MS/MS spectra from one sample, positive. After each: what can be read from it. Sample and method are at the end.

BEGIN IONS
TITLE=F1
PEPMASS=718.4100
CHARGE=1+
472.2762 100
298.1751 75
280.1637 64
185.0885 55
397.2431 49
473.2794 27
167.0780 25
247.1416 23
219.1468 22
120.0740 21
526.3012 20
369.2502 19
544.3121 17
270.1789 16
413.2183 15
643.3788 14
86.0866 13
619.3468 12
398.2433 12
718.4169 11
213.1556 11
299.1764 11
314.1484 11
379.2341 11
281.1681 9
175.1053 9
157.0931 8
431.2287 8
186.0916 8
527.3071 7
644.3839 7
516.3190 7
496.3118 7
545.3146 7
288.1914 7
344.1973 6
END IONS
Ion C35H56N7O9+, likely [M+H]+ of C35H55N7O9; structure open. Likely class: Polypeptides. tR 4.2 min.
Ranked candidates for C35H55N7O9 [M+H]+: CC(C)CC(NC(=O)C(CO)NC(=O)C1CCCN1C(=O)C(Cc1ccccc1)NC(=O)C(N)C(C)C)C(=O)NC(C(=O)NCC(=O)O)C(C)C (in silico) 14%; something else 86%
Assigned peaks: 270.1789: C11H22N6O2+•; 288.1914: C13H26N3O4+; 344.1973: C19H26N3O3+; 369.2502: C18H33N4O4+; 398.2433: C23H32N3O3+; 472.2762: C21H38N5O7+; 496.3118: C24H42N5O6+; 544.3121: C28H42N5O6+; 619.3468: C30H47N6O8+; 643.3788: C33H51N6O7+; 718.4169: C35H56N7O9+ (precursor)

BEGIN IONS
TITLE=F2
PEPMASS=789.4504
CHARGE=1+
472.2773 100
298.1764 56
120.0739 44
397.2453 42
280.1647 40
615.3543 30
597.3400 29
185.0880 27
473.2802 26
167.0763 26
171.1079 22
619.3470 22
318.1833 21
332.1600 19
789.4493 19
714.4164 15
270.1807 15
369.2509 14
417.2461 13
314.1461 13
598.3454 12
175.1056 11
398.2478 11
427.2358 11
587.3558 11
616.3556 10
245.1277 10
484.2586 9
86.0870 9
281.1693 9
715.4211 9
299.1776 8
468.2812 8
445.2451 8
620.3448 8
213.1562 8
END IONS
Ion C38H61N8O10+, likely [M+H]+ of C38H60N8O10; structure open. Likely class: Polypeptides. tR 4.3 min.
Assigned peaks: 245.1277: C14H17N2O2+; 270.1807: C13H24N3O3+; 280.1647: C14H22N3O3+; 314.1461: C12H20N5O5+; 332.1600: C17H22N3O4+; 472.2773: C21H38N5O7+; 620.3448: C33H50NO10+; 714.4164: C36H56N7O8+; 789.4493: C38H61N8O10+ (precursor)

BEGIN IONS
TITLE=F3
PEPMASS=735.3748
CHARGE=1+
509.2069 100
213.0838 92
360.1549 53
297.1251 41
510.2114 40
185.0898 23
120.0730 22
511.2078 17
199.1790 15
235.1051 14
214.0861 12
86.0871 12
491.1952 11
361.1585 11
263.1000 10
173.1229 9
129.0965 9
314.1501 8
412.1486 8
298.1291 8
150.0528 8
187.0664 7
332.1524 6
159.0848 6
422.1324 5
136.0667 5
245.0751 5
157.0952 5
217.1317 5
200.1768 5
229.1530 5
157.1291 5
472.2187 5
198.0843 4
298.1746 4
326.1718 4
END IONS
Ion C35H55N6O9S+, likely [M+H]+ of C35H54N6O9S; structure open. Likely class: Polypeptides. tR 4.4 min.
Ranked candidates for C35H54N6O9S [M+H]+: CCC(C)C(NC(=O)C(N)CC(C)C)C(=O)N1CCCC1C(=O)NC(CC(=O)O)C(=O)NC(Cc1ccccc1)C(=O)NC(CCSC)C(=O)O (in silico) 7%; CCC(C)C(N)C(=O)NC(C(=O)N1CCCC1C(=O)NC(CC(=O)O)C(=O)NC(Cc1ccccc1)C(=O)NC(CCSC)C(=O)O)C(C)CC (in silico) 5%; something else 88%
Assigned peaks: 159.0848: C8H15OS+; 185.0898: C6H11N5O2+•; 213.0838: C4H13N4O6+; 245.0751: C13H13N2OS+; 326.1718: C15H24N3O5+; 332.1524: C15H26NO5S+; 412.1486: C13H26N5O8S+; 472.2187: C23H30N5O6+; 491.1952: C23H31N4O6S+; 509.2069: C23H33N4O7S+; 511.2078: C27H31N2O8+

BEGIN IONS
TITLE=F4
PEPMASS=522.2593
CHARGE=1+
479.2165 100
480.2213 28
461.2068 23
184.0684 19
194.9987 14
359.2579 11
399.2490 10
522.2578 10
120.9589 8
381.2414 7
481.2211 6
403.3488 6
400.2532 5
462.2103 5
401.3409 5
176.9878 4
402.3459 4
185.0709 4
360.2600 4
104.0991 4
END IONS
The ion is C25H42NNaO7P+. Likely class: Glycerophospholipids. tR 6.1 min.
Assigned peaks: 359.2579: C23H35O3+; 399.2490: C23H36NaO4+; 461.2068: C23H35NaO6P+; 479.2165: C23H37NaO7P+; 522.2578: C25H42NNaO7P+ (precursor)

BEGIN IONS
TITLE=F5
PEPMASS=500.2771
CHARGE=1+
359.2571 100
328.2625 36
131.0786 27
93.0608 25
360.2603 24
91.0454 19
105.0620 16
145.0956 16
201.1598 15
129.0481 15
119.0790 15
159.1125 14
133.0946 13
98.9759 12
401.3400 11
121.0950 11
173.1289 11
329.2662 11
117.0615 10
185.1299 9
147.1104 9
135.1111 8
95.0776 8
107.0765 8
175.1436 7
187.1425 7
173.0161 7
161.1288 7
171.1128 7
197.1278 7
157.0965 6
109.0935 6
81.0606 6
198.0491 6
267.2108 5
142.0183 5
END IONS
Level 3: LPE 20:5 | C25H42NO7P | [M+H]+. tR 6.1 min.
Assigned peaks: 267.2108: C20H27+; 328.2625: C22H34NO+; 359.2571: C23H35O3+

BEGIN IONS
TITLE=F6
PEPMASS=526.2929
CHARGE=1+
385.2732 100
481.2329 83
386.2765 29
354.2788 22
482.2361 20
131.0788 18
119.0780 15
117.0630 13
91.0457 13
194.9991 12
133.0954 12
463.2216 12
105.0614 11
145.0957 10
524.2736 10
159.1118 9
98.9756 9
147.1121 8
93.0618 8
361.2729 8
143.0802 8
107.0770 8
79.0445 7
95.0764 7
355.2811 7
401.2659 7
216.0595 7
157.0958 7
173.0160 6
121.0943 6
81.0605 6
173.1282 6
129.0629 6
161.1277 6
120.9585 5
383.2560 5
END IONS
LPE 22:6, C27H44NO7P, [M+H]+; lysophosphatidylethanolamine by its class-specific fragments. Double-bond position and branching are not determined. tR 6.4 min.
Assigned peaks: 354.2788: C24H36NO+; 361.2729: C23H37O3+; 383.2560: C18H40O6P+; 385.2732: C25H37O3+

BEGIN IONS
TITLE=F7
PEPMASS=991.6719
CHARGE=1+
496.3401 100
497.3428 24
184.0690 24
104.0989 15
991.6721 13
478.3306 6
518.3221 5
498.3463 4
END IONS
The ion is C48H101N2O14P2+. Likely class: Glycerophospholipids. tR 6.6 min.
Assigned peaks: 496.3401: C24H51NO7P+; 991.6721: C48H101N2O14P2+ (precursor)

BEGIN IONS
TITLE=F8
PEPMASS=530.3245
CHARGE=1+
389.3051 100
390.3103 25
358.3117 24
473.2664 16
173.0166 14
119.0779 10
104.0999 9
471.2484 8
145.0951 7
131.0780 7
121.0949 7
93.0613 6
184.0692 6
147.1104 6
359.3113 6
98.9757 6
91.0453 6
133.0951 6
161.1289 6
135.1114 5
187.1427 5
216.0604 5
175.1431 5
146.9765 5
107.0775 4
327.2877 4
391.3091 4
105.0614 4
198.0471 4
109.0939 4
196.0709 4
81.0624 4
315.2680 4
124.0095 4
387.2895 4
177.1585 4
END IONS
The ion is C27H49NO7P+. Likely class: Glycerophospholipids. tR 6.8 min.
Assigned peaks: 358.3117: C24H40NO+; 389.3051: C25H41O3+; 473.2664: C24H42O7P+

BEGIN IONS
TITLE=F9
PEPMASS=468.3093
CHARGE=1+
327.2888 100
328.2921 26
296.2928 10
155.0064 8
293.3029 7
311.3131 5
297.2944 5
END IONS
LPE 17:0, C22H46NO7P, [M+H]+; lysophosphatidylethanolamine by its class-specific fragments. Branching and the place of the chain on the backbone are not determined. tR 6.8 min.
Assigned peaks: 327.2888: C20H39O3+

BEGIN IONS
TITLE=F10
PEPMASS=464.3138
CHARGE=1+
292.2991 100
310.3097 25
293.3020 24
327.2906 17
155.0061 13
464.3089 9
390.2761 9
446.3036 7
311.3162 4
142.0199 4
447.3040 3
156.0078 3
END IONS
Ion C23H47NO6P+, likely [M+H]+ of C23H46NO6P; structure open. Likely class: Glycerophospholipids. tR 6.8 min.
Ranked candidates for C23H46NO6P [M+H]+: CCCCCC=CCC=CCCCCCCCCNCCOP(=O)(O)OCC(O)CO (in silico) 14%; something else 86%
Assigned peaks: 292.2991: C20H38N+; 310.3097: C20H40NO+; 327.2906: C20H39O3+; 390.2761: C20H41NO4P+; 446.3036: C23H45NO5P+; 464.3089: C23H47NO6P+ (precursor)

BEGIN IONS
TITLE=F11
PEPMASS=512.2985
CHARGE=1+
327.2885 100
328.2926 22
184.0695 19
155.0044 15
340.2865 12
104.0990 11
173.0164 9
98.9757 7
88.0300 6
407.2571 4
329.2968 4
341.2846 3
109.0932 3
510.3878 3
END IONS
The ion is C23H47NO9P+. Likely class: Glycerophospholipids. tR 7.0 min.
Assigned peaks: 327.2885: C20H39O3+

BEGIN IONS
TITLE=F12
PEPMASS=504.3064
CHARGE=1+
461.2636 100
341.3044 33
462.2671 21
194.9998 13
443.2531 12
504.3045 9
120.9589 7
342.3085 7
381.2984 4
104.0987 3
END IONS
[M+Na]+ of C23H48NO7P. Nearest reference: LPE 18:0; the fit is partial. (lysophosphatidylethanolamine). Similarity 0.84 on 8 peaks. tR 7.1 min.
Assigned peaks: 341.3044: C21H41O3+; 381.2984: C21H42NaO4+; 443.2531: C21H41NaO6P+; 461.2636: C21H43NaO7P+; 504.3045: C23H48NNaO7P+ (precursor)

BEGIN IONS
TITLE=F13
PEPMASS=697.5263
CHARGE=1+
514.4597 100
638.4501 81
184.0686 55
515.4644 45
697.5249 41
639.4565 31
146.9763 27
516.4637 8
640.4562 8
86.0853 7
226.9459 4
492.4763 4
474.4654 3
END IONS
Ion C37H75N2NaO6P+, likely [M+Na]+ of C37H75N2O6P; structure open. tR 7.6 min.
Assigned peaks: 514.4597: C32H61NNaO2+; 638.4501: C34H66NNaO6P+; 697.5249: C37H75N2NaO6P+ (precursor)

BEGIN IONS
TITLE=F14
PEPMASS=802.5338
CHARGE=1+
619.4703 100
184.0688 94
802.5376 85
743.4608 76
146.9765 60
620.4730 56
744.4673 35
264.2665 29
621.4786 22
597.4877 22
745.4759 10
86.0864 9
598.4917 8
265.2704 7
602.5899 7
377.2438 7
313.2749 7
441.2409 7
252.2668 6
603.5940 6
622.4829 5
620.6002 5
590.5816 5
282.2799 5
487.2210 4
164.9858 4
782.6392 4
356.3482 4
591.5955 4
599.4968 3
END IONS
The ion is C44H78NNaO8P+. Likely class: Glycerophospholipids. tR 8.5 min.
Assigned peaks: 264.2665: C16H35NNa+; 282.2799: C18H36NO+; 313.2749: C19H37O3+; 487.2210: C25H37NaO6P+; 602.5899: C40H76NO2+; 743.4608: C41H69NaO8P+; 744.4673: C41H70NaO8P+•; 745.4759: C41H71NaO8P+; 802.5376: C44H78NNaO8P+ (precursor)

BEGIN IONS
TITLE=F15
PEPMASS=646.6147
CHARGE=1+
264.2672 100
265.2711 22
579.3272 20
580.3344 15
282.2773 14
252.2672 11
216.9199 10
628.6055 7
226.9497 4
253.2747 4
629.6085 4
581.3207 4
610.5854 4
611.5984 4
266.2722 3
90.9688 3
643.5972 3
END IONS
Level 3: Cer 18:1;O2/24:2 | C42H79NO3 | [M+H]+. Double-bond positions are not determined. tR 10.4 min.
Assigned peaks: 628.6055: C42H78NO2+

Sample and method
Organism: Kyphosus vaigiensis
Instrument: maXis
Study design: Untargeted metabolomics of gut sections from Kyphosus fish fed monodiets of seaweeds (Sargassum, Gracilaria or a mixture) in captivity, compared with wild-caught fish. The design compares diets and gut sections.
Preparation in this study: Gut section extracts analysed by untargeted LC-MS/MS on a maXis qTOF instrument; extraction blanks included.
This injection: treatment: Gracilaria diet; setting: farmed; material: pyloric caeca
Title: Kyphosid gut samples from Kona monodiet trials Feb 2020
Tags: fish, seaweed, digestion, metabolomics
